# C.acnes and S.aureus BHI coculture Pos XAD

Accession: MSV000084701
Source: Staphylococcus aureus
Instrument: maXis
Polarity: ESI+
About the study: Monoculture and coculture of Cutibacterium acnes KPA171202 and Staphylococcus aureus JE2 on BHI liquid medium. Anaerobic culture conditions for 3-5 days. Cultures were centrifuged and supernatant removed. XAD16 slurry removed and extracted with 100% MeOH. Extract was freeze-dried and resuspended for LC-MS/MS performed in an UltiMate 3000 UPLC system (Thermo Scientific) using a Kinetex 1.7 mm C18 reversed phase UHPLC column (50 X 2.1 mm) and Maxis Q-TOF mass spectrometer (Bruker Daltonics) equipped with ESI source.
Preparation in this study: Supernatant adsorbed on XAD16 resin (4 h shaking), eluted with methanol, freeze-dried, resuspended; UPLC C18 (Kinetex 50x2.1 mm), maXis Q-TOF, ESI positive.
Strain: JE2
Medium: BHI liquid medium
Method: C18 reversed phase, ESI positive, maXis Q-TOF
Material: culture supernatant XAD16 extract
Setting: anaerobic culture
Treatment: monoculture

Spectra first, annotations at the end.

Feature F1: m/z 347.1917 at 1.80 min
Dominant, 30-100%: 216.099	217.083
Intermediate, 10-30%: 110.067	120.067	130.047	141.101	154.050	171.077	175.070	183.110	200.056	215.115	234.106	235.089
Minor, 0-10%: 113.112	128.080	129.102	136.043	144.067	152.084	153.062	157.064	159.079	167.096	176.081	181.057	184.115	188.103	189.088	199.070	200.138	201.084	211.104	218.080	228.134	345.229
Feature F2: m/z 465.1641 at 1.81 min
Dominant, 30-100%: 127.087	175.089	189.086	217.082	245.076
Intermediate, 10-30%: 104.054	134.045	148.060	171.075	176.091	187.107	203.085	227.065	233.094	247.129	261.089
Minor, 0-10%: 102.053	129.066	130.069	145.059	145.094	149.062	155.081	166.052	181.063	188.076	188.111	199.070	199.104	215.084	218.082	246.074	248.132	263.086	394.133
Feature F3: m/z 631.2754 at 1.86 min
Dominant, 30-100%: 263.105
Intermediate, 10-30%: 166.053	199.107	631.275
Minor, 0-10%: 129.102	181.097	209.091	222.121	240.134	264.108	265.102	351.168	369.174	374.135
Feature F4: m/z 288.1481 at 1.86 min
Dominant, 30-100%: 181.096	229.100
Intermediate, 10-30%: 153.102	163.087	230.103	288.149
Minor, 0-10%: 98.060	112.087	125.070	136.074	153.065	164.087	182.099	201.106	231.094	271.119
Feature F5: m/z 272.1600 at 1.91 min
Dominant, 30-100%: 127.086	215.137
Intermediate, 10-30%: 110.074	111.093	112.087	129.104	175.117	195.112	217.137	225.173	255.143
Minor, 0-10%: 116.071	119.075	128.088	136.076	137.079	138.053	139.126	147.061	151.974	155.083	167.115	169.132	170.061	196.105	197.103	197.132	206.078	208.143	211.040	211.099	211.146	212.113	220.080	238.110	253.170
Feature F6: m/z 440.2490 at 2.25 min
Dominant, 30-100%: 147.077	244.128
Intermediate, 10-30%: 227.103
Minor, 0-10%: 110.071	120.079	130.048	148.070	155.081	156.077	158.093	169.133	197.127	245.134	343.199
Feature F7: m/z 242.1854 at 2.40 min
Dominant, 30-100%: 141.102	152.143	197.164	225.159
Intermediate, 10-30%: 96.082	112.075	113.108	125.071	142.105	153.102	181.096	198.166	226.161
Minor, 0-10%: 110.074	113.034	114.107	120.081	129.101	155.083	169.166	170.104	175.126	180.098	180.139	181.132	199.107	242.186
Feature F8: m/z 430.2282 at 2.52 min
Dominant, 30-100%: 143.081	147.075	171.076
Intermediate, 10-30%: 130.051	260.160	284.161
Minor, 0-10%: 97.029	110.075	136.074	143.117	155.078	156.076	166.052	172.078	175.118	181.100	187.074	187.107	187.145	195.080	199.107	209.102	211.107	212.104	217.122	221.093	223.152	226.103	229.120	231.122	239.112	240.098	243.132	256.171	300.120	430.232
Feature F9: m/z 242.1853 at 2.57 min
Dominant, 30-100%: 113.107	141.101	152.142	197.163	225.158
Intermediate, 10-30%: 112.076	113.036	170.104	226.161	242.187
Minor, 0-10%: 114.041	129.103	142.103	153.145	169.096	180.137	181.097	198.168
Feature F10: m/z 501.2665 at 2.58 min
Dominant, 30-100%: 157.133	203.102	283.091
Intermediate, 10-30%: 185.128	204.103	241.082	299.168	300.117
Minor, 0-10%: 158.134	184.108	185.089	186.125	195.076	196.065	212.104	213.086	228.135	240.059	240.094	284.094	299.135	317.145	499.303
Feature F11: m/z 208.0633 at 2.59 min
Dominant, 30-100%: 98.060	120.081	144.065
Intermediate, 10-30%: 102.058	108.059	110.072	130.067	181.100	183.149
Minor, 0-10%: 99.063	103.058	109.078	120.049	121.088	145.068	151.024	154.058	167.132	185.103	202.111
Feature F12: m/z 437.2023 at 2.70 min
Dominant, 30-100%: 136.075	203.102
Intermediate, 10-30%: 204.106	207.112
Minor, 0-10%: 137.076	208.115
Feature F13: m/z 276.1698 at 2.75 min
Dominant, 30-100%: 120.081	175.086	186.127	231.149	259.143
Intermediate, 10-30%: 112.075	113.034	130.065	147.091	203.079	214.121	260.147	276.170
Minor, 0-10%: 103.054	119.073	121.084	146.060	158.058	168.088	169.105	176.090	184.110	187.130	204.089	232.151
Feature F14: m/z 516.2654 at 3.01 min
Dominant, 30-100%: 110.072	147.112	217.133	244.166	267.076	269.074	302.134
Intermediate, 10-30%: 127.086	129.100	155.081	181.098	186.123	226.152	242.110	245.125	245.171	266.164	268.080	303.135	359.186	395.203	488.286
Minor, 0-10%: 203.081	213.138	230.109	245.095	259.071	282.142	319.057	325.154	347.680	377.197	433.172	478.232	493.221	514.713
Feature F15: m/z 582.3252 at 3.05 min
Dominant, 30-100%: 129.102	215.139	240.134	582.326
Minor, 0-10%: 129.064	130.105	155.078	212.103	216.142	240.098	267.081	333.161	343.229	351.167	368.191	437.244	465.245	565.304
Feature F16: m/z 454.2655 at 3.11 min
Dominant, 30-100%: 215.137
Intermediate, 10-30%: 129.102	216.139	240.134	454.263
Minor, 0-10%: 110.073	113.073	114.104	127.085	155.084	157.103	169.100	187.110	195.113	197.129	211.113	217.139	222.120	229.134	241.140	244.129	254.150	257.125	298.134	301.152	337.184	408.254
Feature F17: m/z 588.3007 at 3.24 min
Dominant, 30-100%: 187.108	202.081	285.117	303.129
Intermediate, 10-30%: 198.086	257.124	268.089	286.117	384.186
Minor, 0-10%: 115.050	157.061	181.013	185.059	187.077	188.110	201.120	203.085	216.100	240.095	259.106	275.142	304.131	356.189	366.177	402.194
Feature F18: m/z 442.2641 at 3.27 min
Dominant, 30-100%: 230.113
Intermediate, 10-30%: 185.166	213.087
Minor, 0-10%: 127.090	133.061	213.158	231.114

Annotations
F1 (347.1917): Ion C14H27N4O6+, likely [M+H]+ of C14H26N4O6; structure open.
Peak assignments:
- 120.067 C7H8N2+•
- 129.102 C6H13N2O+
- 141.101 C7H13N2O+
- 154.050 C7H8NO3+
- 157.064 C11H9O+
- 175.070 C6H11N2O4+
- 176.081 C9H10N3O+
- 199.070 C8H11N2O4+
- 200.056 C8H10NO5+
- 200.138 C9H18N3O2+
- 211.104 C5H15N4O5+
- 217.083 C11H11N3O2+•
- 218.080 C12H12NO3+
- 228.134 C10H18N3O3+
- 234.106 C8H16N3O5+
Ranked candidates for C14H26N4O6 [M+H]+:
- Ile-Asn-Thr, CCC(C)C(N)C(=O)NC(CC(N)=O)C(=O)NC(C(=O)O)C(C)O, p=9%
- Leu-Asn-Thr, CC(C)CC(N)C(=O)NC(CC(N)=O)C(=O)NC(C(=O)O)C(C)O, p=8%
- something else, p=83%
F2 (465.1641): Ion C17H29N4O9S+, likely [M+H]+ of C17H28N4O9S; structure open. Likely class: Polypeptides. Estimated probability 0.99.
Peak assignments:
- 127.087 C6H11N2O+
- 134.045 C4H8NO4+
- 148.060 C5H10NO4+
- 155.081 C7H11N2O2+
- 171.075 C7H11N2O3+
- 175.089 C7H15N2OS+
- 187.107 C8H15N2O3+
- 189.086 C7H13N2O4+
- 199.070 C8H11N2O4+
- 217.082 C8H13N2O5+
- 227.065 C9H11N2O5+
- 245.076 C9H13N2O6+
- 247.129 C10H19N2O5+
- 261.089 C10H17N2O4S+
- 263.086 C9H15N2O7+
Ranked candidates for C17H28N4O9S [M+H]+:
- CSCCC(NC(=O)C(C)N)C(=O)NC(CCC(=O)O)C(=O)NC(CC(=O)O)C(=O)O (in silico), p=22%
- something else, p=78%
F3 (631.2754): Ion C26H43N6O10S+, likely [M+H]+ of C26H42N6O10S; structure open. Likely class: Polypeptides.
Peak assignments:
- 129.102 C6H13N2O+
- 166.053 C5H12NO3S+
- 199.107 C9H15N2O3+
- 209.091 C10H13N2O3+
- 240.134 C11H18N3O3+
- 631.275 C26H43N6O10S+ (precursor)
Ranked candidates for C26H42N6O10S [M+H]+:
- CS(=O)CCC(NC(=O)C1CCCN1C(=O)C(CCC(=O)O)NC(=O)C(CCCCN)NC(=O)C1CCC(=O)N1)C(=O)O (in silico), p=23%
- something else, p=77%
F4 (288.1481): Ion C11H22N5O2S+, likely [M+H]+ of C11H21N5O2S; structure open.
Peak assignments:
- 98.060 C5H8NO+
- 125.070 C6H9N2O+
- 153.065 C7H9N2O2+
- 153.102 C8H13N2O+
- 181.096 C9H13N2O2+
- 201.106 C9H17N2OS+
- 229.100 C10H17N2O2S+
- 288.149 C11H22N5O2S+ (precursor)
Ranked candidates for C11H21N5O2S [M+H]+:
- CSCCC1NC(=O)C(CCCNC(=N)N)NC1=O (in silico), p=20%
- something else, p=80%
F5 (272.1600): Ion C12H22N3O4+, likely [M+H]+ of C12H21N3O4; structure open. Likely class: Carboxylic acids and derivatives. Estimated probability 0.91.
Peak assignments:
- 112.087 C5H10N3+
- 116.071 C5H10NO2+
- 127.086 C6H11N2O+
- 136.076 C8H10NO+
- 169.132 C9H17N2O+
- 195.112 C10H15N2O2+
- 208.143 C11H18N3O+
- 215.137 C10H19N2O3+
Ranked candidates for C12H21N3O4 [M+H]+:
- Gly-Pro-Val, CC(C)C(NC(=O)C1CCCN1C(=O)CN)C(=O)O, p=19%
- something else, p=81%
F6 (440.2490): Ion C20H34N5O6+, likely [M+H]+ of C20H33N5O6; structure open. Likely class: Polypeptides.
Peak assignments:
- 110.071 C5H8N3+
- 155.081 C7H11N2O2+
- 156.077 C6H10N3O2+
- 169.133 C9H17N2O+
- 227.103 C10H15N2O4+
- 244.128 C10H18N3O4+
Ranked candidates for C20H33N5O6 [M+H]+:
- CC(C)C(NC(=O)C1CCCN1)C(=O)N1CCCC1C(=O)NC(CCC(N)=O)C(=O)O (in silico), p=24%
- something else, p=76%
F7 (242.1854): Ion C12H24N3O2+, likely [M+H]+ of C12H23N3O2; structure open.
Peak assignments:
- 112.075 C6H10NO+
- 120.081 C8H10N+
- 125.071 C6H9N2O+
- 129.101 C6H13N2O+
- 141.102 C7H13N2O+
- 152.143 C10H18N+
- 153.102 C8H13N2O+
- 180.139 C11H18NO+
- 197.164 C11H21N2O+
- 225.159 C12H21N2O2+
- 242.186 C12H24N3O2+ (precursor)
Ranked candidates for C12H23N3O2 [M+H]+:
- 3-(4-aminobutyl)-6-(2-methylpropyl)piperazine-2,5-dione, CC(C)CC1NC(=O)C(CCCCN)NC1=O, p=25%
- 3-(4-aminobutyl)-6-[(2S)-butan-2-yl]piperazine-2,5-dione, CCC(C)C1NC(=O)C(CCCCN)NC1=O (in silico), p=6%
- something else, p=69%
F8 (430.2282): Ion C18H32N5O7+, likely [M+H]+ of C18H31N5O7; structure open.
Peak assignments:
- 136.074 C8H10NO+
- 143.081 C6H11N2O2+
- 143.117 C7H15N2O+
- 147.075 C5H11N2O3+
- 156.076 C6H10N3O2+
- 171.076 C7H11N2O3+
- 175.118 C6H15N4O2+
- 181.100 C14H13+
- 187.107 C8H15N2O3+
- 187.145 C9H19N2O2+
- 195.080 C14H11O+
- 199.107 C9H15N2O3+
- 211.107 C10H15N2O3+
- 217.122 C14H17O2+
- 223.152 C10H23O5+
- 226.103 C6H16N3O6+
- 240.098 C10H14N3O4+
- 260.160 C11H22N3O4+
- 430.232 C18H32N5O7+ (precursor)
F9 (242.1853): Ion C12H24N3O2+, likely [M+H]+ of C12H23N3O2; structure open.
Peak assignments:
- 112.076 C6H10NO+
- 113.107 C6H13N2+
- 141.101 C7H13N2O+
- 152.142 C10H18N+
- 169.096 C8H13N2O2+
- 180.137 C11H18NO+
- 197.163 C11H21N2O+
- 225.158 C12H21N2O2+
- 242.187 C12H24N3O2+ (precursor)
Ranked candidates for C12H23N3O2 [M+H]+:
- 3-(4-aminobutyl)-6-(2-methylpropyl)piperazine-2,5-dione, CC(C)CC1NC(=O)C(CCCCN)NC1=O, p=25%
- 3-(4-aminobutyl)-6-[(2S)-butan-2-yl]piperazine-2,5-dione, CCC(C)C1NC(=O)C(CCCCN)NC1=O (in silico), p=6%
- something else, p=69%
F10 (501.2665): Ion C21H37N6O8+, likely [M+H]+ of C21H36N6O8; structure open. Likely class: Polypeptides.
Peak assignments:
- 157.133 C8H17N2O+
- 184.108 C8H14N3O2+
- 185.128 C9H17N2O2+
- 195.076 C9H11N2O3+
- 203.102 C8H15N2O4+
- 213.086 C9H13N2O4+
- 283.091 C12H15N2O6+
- 317.145 C12H21N4O6+
Ranked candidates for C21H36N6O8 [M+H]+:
- CC(C)CC(NC(=O)C(C)N)C(=O)NC(CC(N)=O)C(=O)N1CCCC1C(=O)NC(CO)C(=O)O (in silico), p=7%
- CCC(C)C(NC(=O)C(C)N)C(=O)NC(CC(N)=O)C(=O)N1CCCC1C(=O)NC(CO)C(=O)O (in silico), p=4%
- something else, p=89%
F11 (208.0633): Ion C7H14NO4S+, likely [M+H]+ of C7H13NO4S; structure open.
Peak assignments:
- 98.060 C5H8NO+
- 130.067 C6H12NS+
- 144.065 C6H10NO3+
Ranked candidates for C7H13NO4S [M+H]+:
- N-Acetylmethionine sulfoxide, CC(=O)NC(CCS(C)=O)C(=O)O, p=40%
- something else, p=60%
F12 (437.2023): Ion C20H29N4O7+, likely [M+H]+ of C20H28N4O7; structure open. Likely class: Polypeptides. Estimated probability 0.94.
Peak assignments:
- 136.075 C8H10NO+
- 203.102 C8H15N2O4+
- 207.112 C11H15N2O2+
Ranked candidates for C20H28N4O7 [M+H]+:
- CC(N)C(=O)NC(Cc1ccc(O)cc1)C(=O)N1CCCC1C(=O)NC(CO)C(=O)O (in silico), p=21%
- something else, p=79%
F13 (276.1698): Ion formula C15H22N3O2+; adduct and structure open. Estimated probability 1.00.
Peak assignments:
- 112.075 C6H10NO+
- 113.034 C4H5N2O2+
- 120.081 C8H10N+
- 130.065 C9H8N+
- 146.060 C9H8NO+
- 147.091 C9H11N2+
- 175.086 C10H11N2O+
- 186.127 C13H16N+
- 214.121 C14H16NO+
- 231.149 C14H19N2O+
- 259.143 C15H19N2O2+
- 276.170 C15H22N3O2+ (precursor)
F14 (516.2654): No annotation.
F15 (582.3252): Ion C26H44N7O8+, likely [M+H]+ of C26H43N7O8; structure open. Likely class: Polypeptides.
Peak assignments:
- 129.102 C6H13N2O+
- 212.103 C9H14N3O3+
- 215.139 C10H19N2O3+
- 240.134 C11H18N3O3+
- 343.229 C11H31N6O6+
- 368.191 C16H26N5O5+
- 582.326 C26H44N7O8+ (precursor)
F16 (454.2655): Ion C21H36N5O6+, likely [M+H]+ of C21H35N5O6; structure open. Estimated probability 0.93.
Peak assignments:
- 127.085 C6H11N2O+
- 129.102 C6H13N2O+
- 155.084 C12H11+
- 169.100 C13H13+
- 215.137 C10H19N2O3+
- 229.134 C14H17N2O+
- 240.134 C11H18N3O3+
- 454.263 C21H36N5O6+ (precursor)
Ranked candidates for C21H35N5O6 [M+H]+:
- CC(C)C(NC(=O)C1CCCN1C(=O)C(CCCCN)NC(=O)C1CCC(=O)N1)C(=O)O (in silico), p=22%
- something else, p=78%
F17 (588.3007): Ion C24H42N7O10+, likely [M+H]+ of C24H41N7O10; structure open. Likely class: Carboxylic acids and derivatives. Estimated probability 0.94.
Peak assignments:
- 185.059 C12H9O2+
- 187.108 C8H15N2O3+
- 198.086 C8H12N3O3+
- 202.081 C7H12N3O4+
- 286.117 C15H16N3O3+
- 402.194 C11H28N7O9+
F18 (442.2641): Ion C20H36N5O6+, likely [M+H]+ of C20H35N5O6; structure open. Estimated probability 0.98.
Peak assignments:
- 133.061 C4H9N2O3+
- 213.087 C9H13N2O4+
- 230.113 C9H16N3O4+
Ranked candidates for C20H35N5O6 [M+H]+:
- CCC(C)C(N)C(=O)NC(C(=O)N1CCCC1C(=O)NC(CC(N)=O)C(=O)O)C(C)C (in silico), p=10%
- CC(C)CC(N)C(=O)NC(C(=O)N1CCCC1C(=O)NC(CC(N)=O)C(=O)O)C(C)C (in silico), p=7%
- something else, p=83%
